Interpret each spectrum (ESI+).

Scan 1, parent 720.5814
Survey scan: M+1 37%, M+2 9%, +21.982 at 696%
104.105 40
124.998 126 C2H6O4P+
184.071 999 C5H15NO4P+
185.077 38
718.809 80
Result: Level 3: PC O-32:0 | C40H82NO7P | [M+H]+. Only the total of carbons and double bonds is known. Retention 1.3 min. CE 55.

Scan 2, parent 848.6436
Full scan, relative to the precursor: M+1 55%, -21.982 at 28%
104.104 25
124.998 158 C2H6O4P+
147.063 41 C6H11O4+
184.071 999 C5H15NO4P+
185.073 34
186.076 43
255.233 26
262.048 27
280.115 25
Result: Lipid: PC O-42:6 (C50H90NO7P, [M+H]+). Retention 2.2 min. CE 65.

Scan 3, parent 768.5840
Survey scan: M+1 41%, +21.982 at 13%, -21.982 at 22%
104.106 33
124.998 134 C2H6O4P+
184.072 999 C5H15NO4P+
185.075 28
Result: [M+H]+ of PC O-36:4, C44H82NO7P. Retention 1.4 min. CE 59.

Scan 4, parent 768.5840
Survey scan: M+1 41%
124.998 126 C2H6O4P+
184.072 999 C5H15NO4P+
185.074 29
Result: [M+H]+ of PC O-36:4, C44H82NO7P. Retention 2.2 min. CE 59.

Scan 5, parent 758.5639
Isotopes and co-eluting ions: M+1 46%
124.998 102 C2H6O4P+
184.072 999 C5H15NO4P+
Result: [M+H]+ of PC 34:2, C42H80NO8P. Retention 1.6 min. CE 58.

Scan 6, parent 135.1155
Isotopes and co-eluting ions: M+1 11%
103.051 13
105.069 79 C8H9+ (C2H6 lost)
107.085 405 C8H11+ (C2H4 lost)
119.084 116 C9H11+ (CH4 lost)
120.089 45
121.099 46 C9H13+ (CH2 lost)
133.098 49
135.115 999 C10H15+ precursor
Result: Ion formula C10H15+; adduct and structure open. Possibly formed in the source. Retention 1.1 min. CE 8.

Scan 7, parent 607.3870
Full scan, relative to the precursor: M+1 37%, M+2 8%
125.129 24
139.074 25
139.108 48
147.115 44 C11H15+
166.094 35
200.105 25
223.079 25
226.130 25
227.194 36
251.044 77 C12H12O4P+
307.105 26
327.075 999 C18H16O4P+
328.077 32
383.137 946 C22H24O4P+
383.200 36
439.199 693 C26H32O4P+
439.244 53
495.259 234
Result: Ion C38H56O4P+, likely [M+H]+ of C38H55O4P; structure open. Retention 1.0 min. CE 46.
Possible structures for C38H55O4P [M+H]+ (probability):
- CC(C)(C)c1ccc(OP(=O)(Oc2ccc(C(C)(C)C)cc2C(C)(C)C)Oc2ccc(C(C)(C)C)cc2C(C)(C)C)cc1 (in silico), p=0.16
- (2-tert-butylphenyl) bis(2,4-ditert-butylphenyl) phosphate, CC(C)(C)c1ccc(OP(=O)(Oc2ccccc2C(C)(C)C)Oc2ccc(C(C)(C)C)cc2C(C)(C)C)c(C(C)(C)C)c1, p=0.05
- not listed, p=0.79

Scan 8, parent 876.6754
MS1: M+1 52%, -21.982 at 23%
105.068 167
107.084 207 C8H11+
109.099 718 C8H13+
111.080 56 C7H11O+
111.116 90 C8H15+
119.084 68 C9H11+
121.100 200 C9H13+
123.115 220 C9H15+
124.998 187 C2H6O4P+
135.114 228
137.130 163
147.114 76
149.131 79 C11H17+
151.149 45
161.130 42 C12H17+
163.149 74
166.060 48
184.072 999 C5H15NO4P+
Result: Lipid: PC O-44:6 (C52H94NO7P, [M+H]+). Retention 1.3 min. CE 68.

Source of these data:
Sample origin: Homo sapiens
Mass spectrometer: Agilent 6550 QTOF
Run details: material: follicular fluid; method: HILIC positive mode; sample source: Follicular fluid; fertility status: Control
Title: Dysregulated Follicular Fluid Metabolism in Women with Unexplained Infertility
